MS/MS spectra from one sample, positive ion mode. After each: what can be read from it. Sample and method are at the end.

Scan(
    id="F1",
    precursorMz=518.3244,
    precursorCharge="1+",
    ms2=[(184.073,100,"C5H15NO4P+"),(104.107,79,"C5H14NO+"),(518.324,26,"C26H49NO7P+ precursor"),(86.096,16,"C5H12N+"),(500.314,7,"C26H47NO6P+ (loss of H2O)"),(125.000,5,"C2H6O4P+"),(60.081,5,"C3H10N+")]
)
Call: Level 3: LPC 18:3 | C26H48NO7P | [M+H]+. Eluted at 5.9 min.

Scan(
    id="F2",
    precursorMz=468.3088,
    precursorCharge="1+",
    ms2=[(184.073,100,"C5H15NO4P+"),(104.107,86,"C5H14NO+"),(468.310,30,"C22H47NO7P+ precursor"),(86.096,15,"C5H12N+"),(450.300,8),(125.000,5,"C2H6O4P+")]
)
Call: Level 3: LPC 14:0 | C22H46NO7P | [M+H]+. Eluted at 5.8 min.

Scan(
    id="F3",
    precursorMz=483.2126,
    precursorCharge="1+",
    ms2=[(483.212,100,"C26H31N2O7+ precursor"),(165.066,50,"C8H9N2O2+"),(195.077,41,"C9H11N2O3+"),(132.057,12,"C9H8O+•"),(177.066,10,"C9H9N2O2+"),(119.073,7,"C8H9N+•"),(131.073,4),(196.080,2),(166.069,2),(289.143,2,"C17H21O4+ (loss of C9H10N2O3)")]
)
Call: Tentative composition C26H31N2O7+. Eluted at 6.0 min.

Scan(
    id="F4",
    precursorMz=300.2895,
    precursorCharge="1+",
    ms2=[(282.279,100,"C18H36NO+ (loss of H2O)"),(259.060,17),(244.263,17,"C15H34NO+ (loss of C3H4O)"),(240.099,15),(252.269,12,"C17H34N+ (loss of CH4O2)"),(283.283,11),(57.070,10,"C4H9+"),(81.070,10,"C6H9+"),(95.086,9,"C7H11+"),(264.268,8,"C18H34N+ (loss of 2 H2O)"),(71.086,8,"C5H11+"),(69.070,7,"C5H9+"),(83.086,7,"C6H11+"),(62.060,7,"C2H8NO+"),(67.054,6,"C5H7+"),(184.073,6),(56.050,6,"C3H6N+"),(97.101,6,"C7H13+"),(280.149,6),(169.045,5),(86.096,5,"C5H12N+"),(109.101,5,"C8H13+ (loss of C10H25NO2)")]
)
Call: Likely formula C18H37NO2 ([M+H]+, ion C18H38NO2+). Eluted at 6.1 min.

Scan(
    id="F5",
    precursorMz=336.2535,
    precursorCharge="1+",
    ms2=[(81.070,100,"C6H9+"),(95.086,89,"C7H11+"),(291.196,83,"C18H27O3+ (loss of C2H7N)"),(67.054,76,"C5H7+"),(69.070,55,"C5H9+"),(83.086,42,"C6H11+"),(93.070,41,"C7H9+"),(109.101,40,"C8H13+"),(137.060,32,"C8H9O2+ (loss of C12H25NO)"),(121.101,30,"C9H13+"),(107.086,30,"C8H11+"),(55.055,26,"C4H7+"),(57.034,24,"C3H5O+"),(97.101,23,"C7H13+"),(123.117,22,"C9H15+"),(79.054,20,"C6H7+"),(229.960,20),(133.101,19,"C10H13+"),(163.112,18,"C11H15O+ (loss of C9H19NO2)"),(135.117,18,"C10H15+"),(119.086,18,"C9H11+"),(238.972,17)]
)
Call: The ion is C20H34NO3+. Eluted at 6.2 min.

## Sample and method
Mass spectrometer: Q Exactive
Sample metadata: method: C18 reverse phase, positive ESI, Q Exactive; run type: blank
Data set: Chemical and Genetic Fungal Diversity
